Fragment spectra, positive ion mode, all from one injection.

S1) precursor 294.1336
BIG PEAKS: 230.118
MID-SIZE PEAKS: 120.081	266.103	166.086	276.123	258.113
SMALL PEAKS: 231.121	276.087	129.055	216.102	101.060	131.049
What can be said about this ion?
Fragment formulas: 266.103 C13H16NO5+, 230.118 C14H16NO2+, 166.086 C9H12NO2+, 120.081 C8H10N+. Ion C15H20NO5+, likely [M+H]+ of C15H19NO5; structure open. Class: Carboxylic acids and derivatives. Estimated probability 1.00. Observed at 3.7 min.

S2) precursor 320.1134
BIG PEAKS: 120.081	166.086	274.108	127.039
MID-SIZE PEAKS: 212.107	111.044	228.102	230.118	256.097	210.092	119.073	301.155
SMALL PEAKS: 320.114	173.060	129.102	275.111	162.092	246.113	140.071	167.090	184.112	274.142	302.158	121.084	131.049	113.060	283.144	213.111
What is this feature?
Ion C16H18NO6+, likely [M+H]+ of C16H17NO6; structure open. Class: Carboxylic acids and derivatives. Estimated probability 0.95. Observed at 3.8 min.

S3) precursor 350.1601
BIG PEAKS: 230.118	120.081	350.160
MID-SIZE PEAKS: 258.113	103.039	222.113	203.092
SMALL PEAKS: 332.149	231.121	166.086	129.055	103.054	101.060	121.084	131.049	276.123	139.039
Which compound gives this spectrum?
Ion formula C18H24NO6+; adduct and structure open. Estimated probability 1.00. Observed at 3.6 min.

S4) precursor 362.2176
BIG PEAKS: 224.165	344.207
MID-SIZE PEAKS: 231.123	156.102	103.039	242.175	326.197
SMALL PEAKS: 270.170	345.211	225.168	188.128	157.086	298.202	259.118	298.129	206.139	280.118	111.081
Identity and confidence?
Ion C17H32NO7+, likely [M+H]+ of C17H31NO7; structure open. Class: Carboxylic acids and derivatives. Estimated probability 1.00. Observed at 3.9 min.

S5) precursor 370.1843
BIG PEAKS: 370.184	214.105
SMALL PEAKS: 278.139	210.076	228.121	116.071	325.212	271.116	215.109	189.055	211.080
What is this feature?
Unassigned. Observed at 3.8 min.

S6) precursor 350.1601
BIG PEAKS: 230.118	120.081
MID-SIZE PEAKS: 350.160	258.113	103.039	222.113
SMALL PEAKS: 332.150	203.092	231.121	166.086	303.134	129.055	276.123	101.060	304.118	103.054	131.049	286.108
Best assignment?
Ion formula C18H24NO6+; adduct and structure open. Class: Carboxylic acids and derivatives. Estimated probability 1.00. Observed at 3.6 min.

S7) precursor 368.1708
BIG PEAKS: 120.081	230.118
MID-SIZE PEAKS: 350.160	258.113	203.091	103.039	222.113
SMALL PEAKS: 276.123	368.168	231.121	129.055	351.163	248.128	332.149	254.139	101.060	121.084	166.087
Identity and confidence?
Ion C18H26NO7+, likely [M+H]+ of C18H25NO7; structure open. Class: Carboxylic acids and derivatives. Estimated probability 1.00. Observed at 3.7 min.

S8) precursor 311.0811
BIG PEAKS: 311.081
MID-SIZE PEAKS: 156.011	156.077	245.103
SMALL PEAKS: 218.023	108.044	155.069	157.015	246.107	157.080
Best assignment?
Assigned ions: 156.077 C6H10N3O2+, 156.011 C6H6NO2S+. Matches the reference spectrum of Sulfadimethoxine. Formula C12H14N4O4S, ion [M+H]+, structure COc1cc(NS(=O)(=O)c2ccc(N)cc2)nc(OC)n1. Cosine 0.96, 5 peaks. Observed at 3.8 min.

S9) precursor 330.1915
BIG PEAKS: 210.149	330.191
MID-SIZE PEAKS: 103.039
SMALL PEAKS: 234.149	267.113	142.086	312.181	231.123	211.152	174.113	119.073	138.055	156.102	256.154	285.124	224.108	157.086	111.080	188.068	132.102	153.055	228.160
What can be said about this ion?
Fragments: 210.149 C12H20NO2+, 103.039 C4H7O3+. Ion formula C16H28NO6+; adduct and structure open. Class: Carboxylic acids and derivatives. Estimated probability 0.99. Observed at 3.8 min.

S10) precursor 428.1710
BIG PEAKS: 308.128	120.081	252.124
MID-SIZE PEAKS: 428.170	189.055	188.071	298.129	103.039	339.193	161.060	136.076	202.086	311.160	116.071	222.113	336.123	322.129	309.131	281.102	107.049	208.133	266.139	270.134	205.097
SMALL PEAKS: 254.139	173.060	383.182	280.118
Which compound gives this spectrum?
Fragments: 308.128 C19H18NO3+, 298.129 C14H20NO6+, 252.124 C13H18NO4+, 189.055 C11H9O3+, 188.071 C11H10NO2+, 120.081 C8H10N+. Best ion formula, uncertain: C23H26NO7+. Estimated probability 0.80. Observed at 3.7 min.

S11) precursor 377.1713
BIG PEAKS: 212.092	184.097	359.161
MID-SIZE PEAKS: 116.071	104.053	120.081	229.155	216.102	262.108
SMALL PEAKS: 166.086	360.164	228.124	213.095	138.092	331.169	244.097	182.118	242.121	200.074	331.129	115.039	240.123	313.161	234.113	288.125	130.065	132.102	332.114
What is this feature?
Peaks explained: 359.161 C19H23N2O5+, 229.155 C11H21N2O3+, 212.092 C10H14NO4+, 184.097 C9H14NO3+, 120.081 C8H10N+, 116.071 C5H10NO2+. Ion C19H25N2O6+, likely [M+H]+ of C19H24N2O6; structure open. Class: Carboxylic acids and derivatives. Estimated probability 0.95. Observed at 3.6 min.

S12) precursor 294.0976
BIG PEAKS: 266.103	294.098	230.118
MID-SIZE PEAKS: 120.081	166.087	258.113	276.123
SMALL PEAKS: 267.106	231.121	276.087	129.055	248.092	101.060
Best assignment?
Assigned ions: 276.087 C14H14NO5+, 266.103 C13H16NO5+, 166.087 C9H12NO2+, 129.055 C6H9O3+, 120.081 C8H10N+. Best ion formula, uncertain: C14H16NO6+. Estimated probability 0.56. Observed at 3.8 min.

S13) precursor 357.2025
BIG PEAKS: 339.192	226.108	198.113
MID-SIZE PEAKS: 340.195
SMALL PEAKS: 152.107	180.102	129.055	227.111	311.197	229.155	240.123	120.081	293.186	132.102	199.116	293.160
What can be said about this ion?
Ion C17H29N2O6+, likely [M+H]+ of C17H28N2O6; structure open. Class: Carboxylic acids and derivatives. Estimated probability 0.99. Observed at 3.6 min.

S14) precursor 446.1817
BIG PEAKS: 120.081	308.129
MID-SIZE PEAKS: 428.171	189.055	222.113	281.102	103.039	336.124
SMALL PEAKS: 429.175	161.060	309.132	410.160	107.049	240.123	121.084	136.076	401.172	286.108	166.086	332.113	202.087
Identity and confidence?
Ion formula C23H28NO8+; adduct and structure open. Class: Carboxylic acids and derivatives. Estimated probability 0.99. Observed at 3.7 min.

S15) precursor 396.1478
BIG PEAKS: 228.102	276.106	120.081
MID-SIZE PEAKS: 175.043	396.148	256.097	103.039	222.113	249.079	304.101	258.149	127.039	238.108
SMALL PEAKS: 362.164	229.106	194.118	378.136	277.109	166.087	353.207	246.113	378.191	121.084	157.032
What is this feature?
Ion formula C19H26NO6S+; adduct and structure open. This ion alone may not settle the call. Estimated probability 0.95. Observed at 3.7 min.

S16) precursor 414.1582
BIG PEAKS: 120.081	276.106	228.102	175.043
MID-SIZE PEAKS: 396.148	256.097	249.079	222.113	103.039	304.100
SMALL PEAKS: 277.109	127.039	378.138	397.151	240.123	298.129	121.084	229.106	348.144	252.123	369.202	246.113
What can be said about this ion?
Main product ions: 276.106 C15H18NO2S+, 228.102 C14H14NO2+, 120.081 C8H10N+. Ion C19H28NO7S+, likely [M+H]+ of C19H27NO7S; structure open. Estimated probability 0.99. Observed at 3.7 min.

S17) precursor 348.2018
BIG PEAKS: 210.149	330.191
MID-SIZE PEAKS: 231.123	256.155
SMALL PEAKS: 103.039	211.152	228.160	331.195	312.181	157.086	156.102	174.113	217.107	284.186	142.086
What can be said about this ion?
Fragments: 330.191 C16H28NO6+, 256.155 C13H22NO4+, 231.123 C11H19O5+, 210.149 C12H20NO2+. Ion C16H30NO7+, likely [M+H]+ of C16H29NO7; structure open. Class: Carboxylic acids and derivatives. Estimated probability 0.99. Observed at 3.8 min.

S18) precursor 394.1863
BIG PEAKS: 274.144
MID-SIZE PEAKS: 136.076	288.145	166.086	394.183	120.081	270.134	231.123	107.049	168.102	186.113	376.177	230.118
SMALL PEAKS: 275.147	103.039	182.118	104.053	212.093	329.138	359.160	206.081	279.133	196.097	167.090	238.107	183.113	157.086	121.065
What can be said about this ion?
Assigned ions: 288.145 C13H22NO6+, 274.144 C16H20NO3+, 270.134 C13H20NO5+, 166.086 C9H12NO2+, 136.076 C8H10NO+, 120.081 C8H10N+. Best ion formula, uncertain: C20H28NO7+. Estimated probability 0.84. Observed at 3.6 min.

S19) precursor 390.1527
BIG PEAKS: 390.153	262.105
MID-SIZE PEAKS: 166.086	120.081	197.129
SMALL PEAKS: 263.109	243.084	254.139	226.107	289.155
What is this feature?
Ion C18H25NNaO7+, likely [M+Na]+ of C18H25NO7; structure open. This ion alone may not settle the call. Estimated probability 0.93. Observed at 3.6 min.

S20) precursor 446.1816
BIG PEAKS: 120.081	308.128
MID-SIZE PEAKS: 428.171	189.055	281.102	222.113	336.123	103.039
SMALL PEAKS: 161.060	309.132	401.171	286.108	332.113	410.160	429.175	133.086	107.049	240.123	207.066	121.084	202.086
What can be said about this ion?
Ion formula C23H28NO8+; adduct and structure open. Class: Carboxylic acids and derivatives. Estimated probability 0.99. Observed at 3.6 min.

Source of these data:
Source: Novosphingobium sp. CF614
Instrument: Q Exactive
Preparation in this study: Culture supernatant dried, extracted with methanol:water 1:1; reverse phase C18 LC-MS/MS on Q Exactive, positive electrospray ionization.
Material: culture supernatant
Extract: methanol-water (1:1)
Strain: Novosphingobium sp. CF614
Method: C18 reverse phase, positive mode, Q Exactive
Medium: R2A
Dataset: Populus trees 153 microbial isolates
